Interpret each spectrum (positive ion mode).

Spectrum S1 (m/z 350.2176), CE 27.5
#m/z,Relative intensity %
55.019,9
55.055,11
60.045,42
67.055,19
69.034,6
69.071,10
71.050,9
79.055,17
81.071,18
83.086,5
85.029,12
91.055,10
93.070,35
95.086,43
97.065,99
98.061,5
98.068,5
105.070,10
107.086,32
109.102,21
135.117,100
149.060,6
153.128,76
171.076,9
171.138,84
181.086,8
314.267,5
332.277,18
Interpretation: Composition C16H32NO7+; not identified further. (p = 1.00).
Annotated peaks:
55.019 C3H3O+
55.055 C4H7+
67.055 C5H7+
69.034 C4H5O+
69.071 C5H9+
71.050 C4H7O+
79.055 C6H7+
81.071 C6H9+
83.086 C6H11+
85.029 C4H5O2+
91.055 C7H7+
93.070 C7H9+
95.086 C7H11+
97.065 C6H9O+
105.070 C8H9+
107.086 C8H11+
109.102 C8H13+
135.117 C10H15+
149.060 C9H9O2+
153.128 C10H17O+ (loss of C6H15NO6)
171.138 C10H19O2+ (loss of C6H13NO5)
181.086 C10H13O3+ (loss of C6H19NO4)

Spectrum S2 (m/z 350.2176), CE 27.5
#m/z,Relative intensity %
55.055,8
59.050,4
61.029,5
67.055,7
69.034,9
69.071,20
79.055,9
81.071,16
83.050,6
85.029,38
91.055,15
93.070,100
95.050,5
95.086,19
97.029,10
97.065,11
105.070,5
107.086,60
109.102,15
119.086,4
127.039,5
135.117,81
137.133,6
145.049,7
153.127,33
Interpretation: Likely formula C16H28O7 ([M+NH4]+, ion C16H32NO7+). Class: Prenol lipids. (p = 0.99).
Annotated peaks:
55.055 C4H7+
59.050 C3H7O+
61.029 C2H5O2+
67.055 C5H7+
69.034 C4H5O+
69.071 C5H9+
79.055 C6H7+
81.071 C6H9+
83.050 C5H7O+
85.029 C4H5O2+
91.055 C7H7+
93.070 C7H9+
95.050 C6H7O+
95.086 C7H11+
97.029 C5H5O2+
97.065 C6H9O+
105.070 C8H9+
107.086 C8H11+
109.102 C8H13+
119.086 C9H11+
127.039 C6H7O3+
135.117 C10H15+
137.133 C10H17+
145.049 C6H9O4+
153.127 C10H17O+ (loss of C6H15NO6)

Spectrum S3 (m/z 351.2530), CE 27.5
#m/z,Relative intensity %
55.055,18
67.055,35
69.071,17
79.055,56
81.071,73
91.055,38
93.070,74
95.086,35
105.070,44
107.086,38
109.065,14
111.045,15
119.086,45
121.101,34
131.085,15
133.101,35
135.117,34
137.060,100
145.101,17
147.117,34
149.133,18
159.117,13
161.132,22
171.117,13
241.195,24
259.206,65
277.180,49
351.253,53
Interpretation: Composition C21H35O4+; not identified further. (p = 1.00).
Annotated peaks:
55.055 C4H7+
67.055 C5H7+
69.071 C5H9+
79.055 C6H7+
81.071 C6H9+
91.055 C7H7+
93.070 C7H9+
95.086 C7H11+
105.070 C8H9+
107.086 C8H11+
109.065 C7H9O+
111.045 C6H7O2+
119.086 C9H11+
121.101 C9H13+
131.085 C10H11+
133.101 C10H13+
135.117 C10H15+
137.060 C8H9O2+
145.101 C11H13+
147.117 C11H15+
149.133 C11H17+
159.117 C12H15+ (loss of C9H20O4)
161.132 C12H17+ (loss of C9H18O4)
171.117 C13H15+ (loss of C8H20O4)
241.195 C18H25+ (loss of C3H10O4)
259.206 C18H27O+ (loss of C3H8O3)
277.180 C17H25O3+ (loss of C4H10O)
351.253 C21H35O4+ precursor

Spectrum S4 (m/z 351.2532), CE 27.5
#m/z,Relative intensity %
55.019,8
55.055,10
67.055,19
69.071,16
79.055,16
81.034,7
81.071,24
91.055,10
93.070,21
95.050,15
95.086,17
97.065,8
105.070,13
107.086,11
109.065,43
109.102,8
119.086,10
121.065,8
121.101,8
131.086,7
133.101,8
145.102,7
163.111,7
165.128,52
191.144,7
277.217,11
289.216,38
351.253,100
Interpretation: Composition C21H35O4+; not identified further. (p = 0.99).
Annotated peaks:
55.019 C3H3O+
55.055 C4H7+
67.055 C5H7+
69.071 C5H9+
79.055 C6H7+
81.034 C5H5O+
81.071 C6H9+
91.055 C7H7+
93.070 C7H9+
95.050 C6H7O+
95.086 C7H11+
97.065 C6H9O+
105.070 C8H9+
107.086 C8H11+
109.065 C7H9O+
109.102 C8H13+
119.086 C9H11+
121.065 C8H9O+
121.101 C9H13+
131.086 C10H11+
133.101 C10H13+
145.102 C11H13+
163.111 C11H15O+ (loss of C10H20O3)
165.128 C11H17O+ (loss of C10H18O3)
191.144 C13H19O+ (loss of C8H16O3)
277.217 C18H29O2+ (loss of C3H6O2)
289.216 C19H29O2+ (loss of C2H6O2)
351.253 C21H35O4+ precursor

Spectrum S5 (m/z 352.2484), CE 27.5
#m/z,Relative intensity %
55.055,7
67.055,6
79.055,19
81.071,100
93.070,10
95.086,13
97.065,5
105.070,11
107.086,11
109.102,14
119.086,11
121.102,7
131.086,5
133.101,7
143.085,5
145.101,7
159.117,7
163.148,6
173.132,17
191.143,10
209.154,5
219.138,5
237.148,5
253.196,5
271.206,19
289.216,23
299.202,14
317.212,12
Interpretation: Likely formula C20H30O4 ([M+NH4]+, ion C20H34NO4+). (p = 0.99).
Annotated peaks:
55.055 C4H7+
67.055 C5H7+
79.055 C6H7+
81.071 C6H9+
93.070 C7H9+
95.086 C7H11+
97.065 C6H9O+
105.070 C8H9+
107.086 C8H11+
109.102 C8H13+
119.086 C9H11+
121.102 C9H13+
131.086 C10H11+
133.101 C10H13+
143.085 C11H11+
145.101 C11H13+
159.117 C12H15+ (loss of C8H19NO4)
163.148 C12H19+ (loss of C8H15NO4)
173.132 C13H17+ (loss of C7H17NO4)
191.143 C13H19O+ (loss of C7H15NO3)
209.154 C13H21O2+ (loss of C7H13NO2)
219.138 C14H19O2+ (loss of C6H15NO2)
237.148 C14H21O3+ (loss of C6H13NO)
253.196 C19H25+ (loss of CH9NO4)
271.206 C19H27O+ (loss of CH7NO3)
289.216 C19H29O2+ (loss of CH5NO2)
299.202 C20H27O2+ (loss of 2 H2O + NH3)
317.212 C20H29O3+ (loss of H2O + NH3)

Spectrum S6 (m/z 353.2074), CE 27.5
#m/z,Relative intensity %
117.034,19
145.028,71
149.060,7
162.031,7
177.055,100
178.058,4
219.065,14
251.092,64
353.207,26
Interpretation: No confident match or formula.

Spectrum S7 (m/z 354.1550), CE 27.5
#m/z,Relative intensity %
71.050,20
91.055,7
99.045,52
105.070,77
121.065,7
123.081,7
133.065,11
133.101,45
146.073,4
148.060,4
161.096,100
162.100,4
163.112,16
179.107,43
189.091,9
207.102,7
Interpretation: Composition C17H24NO7+; not identified further. Class: Carboxylic acids and derivatives. (p = 0.99).
Annotated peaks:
71.050 C4H7O+
91.055 C7H7+
99.045 C5H7O2+
105.070 C8H9+
121.065 C8H9O+
123.081 C8H11O+
133.065 C9H9O+
133.101 C10H13+
148.060 C5H10NO4+
161.096 C11H13O+ (loss of C6H11NO6)
163.112 C11H15O+ (loss of C6H9NO6)
179.107 C11H15O2+ (loss of C6H9NO5)
189.091 C12H13O2+ (loss of C5H11NO5)
207.102 C12H15O3+ (loss of C5H9NO4)

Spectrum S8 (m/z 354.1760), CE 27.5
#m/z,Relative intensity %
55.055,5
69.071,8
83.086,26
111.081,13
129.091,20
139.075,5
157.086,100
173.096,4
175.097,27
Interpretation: Likely formula C14H24O9 ([M+NH4]+, ion C14H28NO9+). (p = 0.96).
Candidates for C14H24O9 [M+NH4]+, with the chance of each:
O=C(O)CCCCCCC(=O)OC1OC(CO)C(O)C(O)C1O (in silico) 20%
none of these 80%
Annotated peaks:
55.055 C4H7+
69.071 C5H9+
83.086 C6H11+
111.081 C7H11O+
129.091 C7H13O2+
139.075 C8H11O2+
157.086 C8H13O3+ (loss of C6H15NO6)
173.096 C12H13O+ (loss of C2H15NO8)
175.097 C8H15O4+ (loss of C6H13NO5)

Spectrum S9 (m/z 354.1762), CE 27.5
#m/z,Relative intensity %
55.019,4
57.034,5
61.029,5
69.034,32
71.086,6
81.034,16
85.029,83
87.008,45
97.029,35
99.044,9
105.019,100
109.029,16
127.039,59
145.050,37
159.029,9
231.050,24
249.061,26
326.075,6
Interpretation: Likely formula C14H24O9 ([M+NH4]+, ion C14H28NO9+). Class: Fatty Acyls. (p = 0.97).
Candidates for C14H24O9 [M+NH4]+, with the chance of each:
CC(C)CCOC1OC(COC(=O)CC(=O)O)C(O)C(O)C1O (in silico) 7%
CCCCCOC1OC(COC(=O)CC(=O)O)C(O)C(O)C1O (in silico) 5%
none of these 88%
Annotated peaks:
55.019 C3H3O+
57.034 C3H5O+
61.029 C2H5O2+
69.034 C4H5O+
71.086 C5H11+
81.034 C5H5O+
85.029 C4H5O2+
87.008 C3H3O3+
97.029 C5H5O2+
99.044 C5H7O2+
105.019 C3H5O4+
109.029 C6H5O2+
127.039 C6H7O3+
145.050 C6H9O4+
159.029 C6H7O5+ (loss of C8H21NO4)

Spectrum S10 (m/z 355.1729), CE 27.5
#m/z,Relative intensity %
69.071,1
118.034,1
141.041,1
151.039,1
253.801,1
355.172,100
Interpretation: Not annotated.

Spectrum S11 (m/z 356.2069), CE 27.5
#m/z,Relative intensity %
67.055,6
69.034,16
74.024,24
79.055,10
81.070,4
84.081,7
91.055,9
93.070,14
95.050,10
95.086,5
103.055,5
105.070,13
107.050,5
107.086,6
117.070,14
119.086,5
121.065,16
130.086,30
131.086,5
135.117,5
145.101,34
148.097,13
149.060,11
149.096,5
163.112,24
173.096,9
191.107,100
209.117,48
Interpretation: Likely formula C18H29NO6 ([M+H]+, ion C18H30NO6+). Class: Carboxylic acids and derivatives. (p = 0.95).
Annotated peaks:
67.055 C5H7+
69.034 C4H5O+
74.024 C2H4NO2+
79.055 C6H7+
81.070 C6H9+
84.081 C5H10N+
91.055 C7H7+
93.070 C7H9+
95.050 C6H7O+
95.086 C7H11+
103.055 C8H7+
105.070 C8H9+
107.050 C7H7O+
107.086 C8H11+
117.070 C9H9+
119.086 C9H11+
121.065 C8H9O+
130.086 C6H12NO2+
131.086 C10H11+
135.117 C10H15+
145.101 C11H13+
148.097 C6H14NO3+
149.060 C9H9O2+
149.096 C10H13O+
163.112 C11H15O+ (loss of C7H15NO5)
173.096 C12H13O+ (loss of C6H17NO5)
191.107 C12H15O2+ (loss of C6H15NO4)
209.117 C12H17O3+ (loss of C6H13NO3)

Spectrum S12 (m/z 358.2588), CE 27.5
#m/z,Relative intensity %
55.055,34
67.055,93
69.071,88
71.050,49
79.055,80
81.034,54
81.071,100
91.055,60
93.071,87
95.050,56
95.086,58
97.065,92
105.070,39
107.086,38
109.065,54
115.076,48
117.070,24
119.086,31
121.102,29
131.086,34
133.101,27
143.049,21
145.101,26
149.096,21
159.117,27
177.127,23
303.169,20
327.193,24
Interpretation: Likely formula C19H32O5 ([M+NH4]+, ion C19H36NO5+). (p = 0.96).
Annotated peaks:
55.055 C4H7+
67.055 C5H7+
69.071 C5H9+
71.050 C4H7O+
79.055 C6H7+
81.034 C5H5O+
81.071 C6H9+
91.055 C7H7+
93.071 C7H9+
95.050 C6H7O+
95.086 C7H11+
97.065 C6H9O+
105.070 C8H9+
107.086 C8H11+
109.065 C7H9O+
115.076 C6H11O2+
117.070 C9H9+
119.086 C9H11+
121.102 C9H13+
131.086 C10H11+
133.101 C10H13+
143.049 C10H7O+
145.101 C11H13+
149.096 C10H13O+
159.117 C12H15+ (loss of C7H21NO5)
177.127 C12H17O+ (loss of C7H19NO4)

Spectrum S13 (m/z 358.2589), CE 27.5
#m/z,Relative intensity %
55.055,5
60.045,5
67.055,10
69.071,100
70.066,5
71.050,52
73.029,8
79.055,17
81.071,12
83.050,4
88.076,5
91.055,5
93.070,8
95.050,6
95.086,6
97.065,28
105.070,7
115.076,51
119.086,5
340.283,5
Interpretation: Composition C19H36NO5+; not identified further. (p = 0.99).
Annotated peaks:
55.055 C4H7+
67.055 C5H7+
69.071 C5H9+
71.050 C4H7O+
73.029 C3H5O2+
79.055 C6H7+
81.071 C6H9+
83.050 C5H7O+
91.055 C7H7+
93.070 C7H9+
95.050 C6H7O+
95.086 C7H11+
97.065 C6H9O+
105.070 C8H9+
115.076 C6H11O2+
119.086 C9H11+

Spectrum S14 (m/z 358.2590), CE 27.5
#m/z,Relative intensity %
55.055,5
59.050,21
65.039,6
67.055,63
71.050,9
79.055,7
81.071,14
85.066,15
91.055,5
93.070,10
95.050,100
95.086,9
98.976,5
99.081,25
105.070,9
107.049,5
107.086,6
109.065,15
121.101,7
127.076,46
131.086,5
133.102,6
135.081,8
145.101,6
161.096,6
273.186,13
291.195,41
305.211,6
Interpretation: Likely formula C19H32O5 ([M+NH4]+, ion C19H36NO5+). (p = 0.95).
Annotated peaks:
55.055 C4H7+
59.050 C3H7O+
65.039 C5H5+
67.055 C5H7+
71.050 C4H7O+
79.055 C6H7+
81.071 C6H9+
85.066 C5H9O+
91.055 C7H7+
93.070 C7H9+
95.050 C6H7O+
95.086 C7H11+
99.081 C6H11O+
105.070 C8H9+
107.049 C7H7O+
107.086 C8H11+
109.065 C7H9O+
121.101 C9H13+
127.076 C7H11O2+
131.086 C10H11+
133.102 C10H13+
135.081 C9H11O+
145.101 C11H13+
161.096 C11H13O+ (loss of C8H23NO4)
273.186 C18H25O2+ (loss of CH11NO3)
291.195 C18H27O3+ (loss of CH9NO2)

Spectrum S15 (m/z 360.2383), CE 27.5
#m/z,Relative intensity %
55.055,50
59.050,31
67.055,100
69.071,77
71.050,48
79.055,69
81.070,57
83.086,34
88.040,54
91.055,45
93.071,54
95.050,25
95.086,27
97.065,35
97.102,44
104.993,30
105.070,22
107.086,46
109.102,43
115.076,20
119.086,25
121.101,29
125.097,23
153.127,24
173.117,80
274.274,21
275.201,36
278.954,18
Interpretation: Composition C18H34NO6+; not identified further. (p = 1.00).
Annotated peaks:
55.055 C4H7+
59.050 C3H7O+
67.055 C5H7+
69.071 C5H9+
71.050 C4H7O+
79.055 C6H7+
81.070 C6H9+
83.086 C6H11+
91.055 C7H7+
93.071 C7H9+
95.050 C6H7O+
95.086 C7H11+
97.065 C6H9O+
97.102 C7H13+
105.070 C8H9+
107.086 C8H11+
109.102 C8H13+
115.076 C6H11O2+
119.086 C9H11+
121.101 C9H13+
125.097 C8H13O+
153.127 C10H17O+
173.117 C9H17O3+ (loss of C9H17NO3)

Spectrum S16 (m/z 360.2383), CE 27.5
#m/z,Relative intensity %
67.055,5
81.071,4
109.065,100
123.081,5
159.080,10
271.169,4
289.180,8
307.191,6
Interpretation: Likely formula C18H30O6 ([M+NH4]+, ion C18H34NO6+). (p = 0.93).
Annotated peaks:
67.055 C5H7+
81.071 C6H9+
109.065 C7H9O+
123.081 C8H11O+
159.080 C11H11O+
271.169 C18H23O2+ (loss of H11NO4)
289.180 C18H25O3+ (loss of H9NO3)
307.191 C18H27O4+ (loss of 2 H2O + NH3)

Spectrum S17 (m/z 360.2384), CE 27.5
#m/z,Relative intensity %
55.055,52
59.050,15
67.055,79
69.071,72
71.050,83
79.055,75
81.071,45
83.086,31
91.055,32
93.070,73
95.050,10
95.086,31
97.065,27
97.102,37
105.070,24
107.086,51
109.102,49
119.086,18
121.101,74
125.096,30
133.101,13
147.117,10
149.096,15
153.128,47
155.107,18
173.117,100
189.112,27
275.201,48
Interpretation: Likely formula C18H30O6 ([M+NH4]+, ion C18H34NO6+). (p = 0.93).
Annotated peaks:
55.055 C4H7+
59.050 C3H7O+
67.055 C5H7+
69.071 C5H9+
71.050 C4H7O+
79.055 C6H7+
81.071 C6H9+
83.086 C6H11+
91.055 C7H7+
93.070 C7H9+
95.050 C6H7O+
95.086 C7H11+
97.065 C6H9O+
97.102 C7H13+
105.070 C8H9+
107.086 C8H11+
109.102 C8H13+
119.086 C9H11+
121.101 C9H13+
125.096 C8H13O+
133.101 C10H13+
147.117 C11H15+
149.096 C10H13O+
153.128 C10H17O+
155.107 C9H15O2+
173.117 C9H17O3+ (loss of C9H17NO3)
189.112 C9H17O4+ (loss of C9H17NO2)

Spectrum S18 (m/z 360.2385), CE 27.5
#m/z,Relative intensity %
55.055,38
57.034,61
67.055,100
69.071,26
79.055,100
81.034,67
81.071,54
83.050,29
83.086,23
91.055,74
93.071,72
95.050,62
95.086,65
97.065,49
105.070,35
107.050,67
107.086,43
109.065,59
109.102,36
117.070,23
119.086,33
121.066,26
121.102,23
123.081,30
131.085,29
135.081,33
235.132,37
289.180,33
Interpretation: Likely formula C18H30O6 ([M+NH4]+, ion C18H34NO6+). (p = 0.96).
Annotated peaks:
55.055 C4H7+
57.034 C3H5O+
67.055 C5H7+
69.071 C5H9+
79.055 C6H7+
81.034 C5H5O+
81.071 C6H9+
83.050 C5H7O+
83.086 C6H11+
91.055 C7H7+
93.071 C7H9+
95.050 C6H7O+
95.086 C7H11+
97.065 C6H9O+
105.070 C8H9+
107.050 C7H7O+
107.086 C8H11+
109.065 C7H9O+
109.102 C8H13+
117.070 C9H9+
119.086 C9H11+
121.066 C8H9O+
121.102 C9H13+
123.081 C8H11O+
131.085 C10H11+
135.081 C9H11O+
289.180 C18H25O3+ (loss of H9NO3)

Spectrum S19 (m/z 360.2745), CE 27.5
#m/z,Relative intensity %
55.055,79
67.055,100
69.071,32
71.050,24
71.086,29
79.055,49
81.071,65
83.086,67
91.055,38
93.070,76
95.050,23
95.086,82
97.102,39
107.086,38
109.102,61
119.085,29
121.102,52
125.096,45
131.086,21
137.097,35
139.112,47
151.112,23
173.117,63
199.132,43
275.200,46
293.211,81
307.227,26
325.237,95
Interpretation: Likely formula C19H34O5 ([M+NH4]+, ion C19H38NO5+). (p = 0.93).
Annotated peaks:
55.055 C4H7+
67.055 C5H7+
69.071 C5H9+
71.050 C4H7O+
71.086 C5H11+
79.055 C6H7+
81.071 C6H9+
83.086 C6H11+
91.055 C7H7+
93.070 C7H9+
95.050 C6H7O+
95.086 C7H11+
97.102 C7H13+
107.086 C8H11+
109.102 C8H13+
119.085 C9H11+
121.102 C9H13+
125.096 C8H13O+
131.086 C10H11+
137.097 C9H13O+
139.112 C9H15O+
151.112 C10H15O+
173.117 C9H17O3+ (loss of C10H21NO2)
199.132 C11H19O3+ (loss of C8H19NO2)
275.200 C18H27O2+ (loss of CH11NO3)
293.211 C18H29O3+ (loss of CH9NO2)
307.227 C19H31O3+ (loss of 2 H2O + NH3)
325.237 C19H33O4+ (loss of H2O + NH3)

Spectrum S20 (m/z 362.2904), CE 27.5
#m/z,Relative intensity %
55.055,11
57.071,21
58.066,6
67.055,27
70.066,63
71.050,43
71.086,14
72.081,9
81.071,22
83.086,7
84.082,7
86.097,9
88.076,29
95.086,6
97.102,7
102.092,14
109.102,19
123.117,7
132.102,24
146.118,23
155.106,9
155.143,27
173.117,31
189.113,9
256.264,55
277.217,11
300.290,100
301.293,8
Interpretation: Composition C19H40NO5+; not identified further. (p = 0.93).
Annotated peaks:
55.055 C4H7+
57.071 C4H9+
67.055 C5H7+
71.050 C4H7O+
71.086 C5H11+
81.071 C6H9+
83.086 C6H11+
95.086 C7H11+
97.102 C7H13+
109.102 C8H13+
123.117 C9H15+
155.106 C9H15O2+
155.143 C10H19O+
173.117 C9H17O3+ (loss of C10H23NO2)
189.113 C9H17O4+ (loss of C10H23NO)
256.264 C16H34NO+ (loss of C3H6O4)
277.217 C18H29O2+ (loss of CH11NO3)
300.290 C18H38NO2+ (loss of CH2O3)

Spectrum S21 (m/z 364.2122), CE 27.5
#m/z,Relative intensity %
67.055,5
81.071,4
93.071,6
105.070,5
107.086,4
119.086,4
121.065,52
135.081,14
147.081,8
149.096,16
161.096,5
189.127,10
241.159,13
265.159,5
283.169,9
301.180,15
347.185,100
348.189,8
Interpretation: Likely formula C20H26O5 ([M+NH4]+, ion C20H30NO5+). (p = 0.97).
Annotated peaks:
67.055 C5H7+
81.071 C6H9+
93.071 C7H9+
105.070 C8H9+
107.086 C8H11+
119.086 C9H11+
121.065 C8H9O+
135.081 C9H11O+
147.081 C10H11O+
149.096 C10H13O+
161.096 C11H13O+
189.127 C13H17O+ (loss of C7H13NO4)
241.159 C17H21O+ (loss of C3H9NO4)
265.159 C19H21O+ (loss of CH9NO4)
283.169 C19H23O2+ (loss of CH7NO3)
301.180 C19H25O3+ (loss of CH5NO2)
347.185 C20H27O5+ (loss of NH3)

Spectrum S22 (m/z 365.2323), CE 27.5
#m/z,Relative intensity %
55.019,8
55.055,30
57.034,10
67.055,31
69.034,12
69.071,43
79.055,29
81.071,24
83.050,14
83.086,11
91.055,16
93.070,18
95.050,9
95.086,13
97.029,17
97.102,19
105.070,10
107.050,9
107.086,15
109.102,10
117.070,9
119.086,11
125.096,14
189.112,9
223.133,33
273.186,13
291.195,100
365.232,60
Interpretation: Composition C21H33O5+; not identified further. (p = 0.99).
Annotated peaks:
55.019 C3H3O+
55.055 C4H7+
57.034 C3H5O+
67.055 C5H7+
69.034 C4H5O+
69.071 C5H9+
79.055 C6H7+
81.071 C6H9+
83.050 C5H7O+
83.086 C6H11+
91.055 C7H7+
93.070 C7H9+
95.050 C6H7O+
95.086 C7H11+
97.029 C5H5O2+
97.102 C7H13+
105.070 C8H9+
107.050 C7H7O+
107.086 C8H11+
109.102 C8H13+
117.070 C9H9+
119.086 C9H11+
125.096 C8H13O+
189.112 C9H17O4+ (loss of C12H16O)
223.133 C13H19O3+ (loss of C8H14O2)
273.186 C18H25O2+ (loss of C3H8O3)
291.195 C18H27O3+ (loss of C3H6O2)
365.232 C21H33O5+ precursor

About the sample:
Source given for the study: Sagittaria trifolia
Instrument: Q Exactive
Title: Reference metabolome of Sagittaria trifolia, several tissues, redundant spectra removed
